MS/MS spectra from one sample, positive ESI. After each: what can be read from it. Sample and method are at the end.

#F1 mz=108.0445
53.0392 244 C4H5+ loss of C2HNO
54.0426 19
55.0184 52 C3H3O+ loss of C3H3N
67.0166 17
67.0546 35
68.0135 91 C3H2NO+ loss of C3H4
68.0499 64
68.9826 19
79.0544 19
80.0497 843 C5H6N+ loss of CO
81.0337 367 C5H5O+ loss of HCN
81.0531 64
81.0701 25
82.0370 18
82.0654 154
86.9929 25
95.9489 19
96.0445 46
100.0245 60
105.0034 85
108.0445 999 precursor
Identity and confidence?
Composition C6H6NO+; not identified further. Retention 206 s.
Possible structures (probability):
3-amino-4-hydroxycyclohexa-2,5-dien-1-one, NC1=CC(=O)C=CC1O as [M+H-H2O]+ (18%)
Pyridine-3-carbaldehyde, O=Cc1cccnc1 as [M+H]+ (5%)
something else (77%)

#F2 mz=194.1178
58.0657 184 C3H8N+ loss of C8H8O2
67.9017 28
77.0716 28
89.0598 125
91.8894 36
91.8919 137
93.0700 53 C7H9+ loss of C4H7NO2
98.0601 41 C5H8NO+ loss of C6H8O
107.0490 30 C7H7O+ loss of C4H9NO
107.0856 40 C8H11+ loss of C3H5NO2
108.0446 43 C6H6NO+ loss of C5H10O
109.1011 40 C8H13+ loss of C3H3NO2
111.0806 33 C7H11O+ loss of C4H5NO
121.1013 48 C9H13+ loss of C2H3NO2
135.0443 392 C8H7O2+ loss of C3H9N
135.1170 39 C10H15+ loss of CHNO2
137.0962 55 C9H13O+ loss of C2H3NO
149.0959 33 C10H13O+ loss of CH3NO
172.2127 30
176.1069 47 C11H14NO+ loss of H2O
177.1277 54
194.1178 999 precursor
What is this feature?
Composition C11H16NO2+; not identified further. Retention 207 s.

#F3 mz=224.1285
58.0657 96 C3H8N+ loss of C9H10O3
60.0813 98 C3H10N+ loss of C9H8O3
73.0287 48 C3H5O2+ loss of C9H13NO
79.0545 94 C6H7+ loss of C6H11NO3
81.0338 44 C5H5O+ loss of C7H13NO2
93.0700 276 C7H9+ loss of C5H9NO3
109.1015 51 C8H13+ loss of C4H5NO3
113.9637 42
117.8384 44
119.0493 43 C8H7O+ loss of C4H11NO2
121.0650 235 C8H9O+ loss of C4H9NO2
126.0553 44 C6H8NO2+ loss of C6H10O
132.0446 180
141.9589 53
155.9748 84
165.0549 466 C9H9O3+ loss of C3H9N
165.0914 48 C10H13O2+ loss of C2H5NO
177.9570 46
198.8498 41
200.9729 63
204.1838 43
224.1285 999 precursor
Identity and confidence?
Composition C12H18NO3+; not identified further. Retention 210 s.

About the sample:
Species: Homo sapiens
MS platform: Q Exactive
Study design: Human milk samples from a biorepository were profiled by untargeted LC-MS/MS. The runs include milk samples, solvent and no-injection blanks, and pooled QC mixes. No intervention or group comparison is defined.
Material: human milk
Keywords: Human milk, Breastmilk
MassIVE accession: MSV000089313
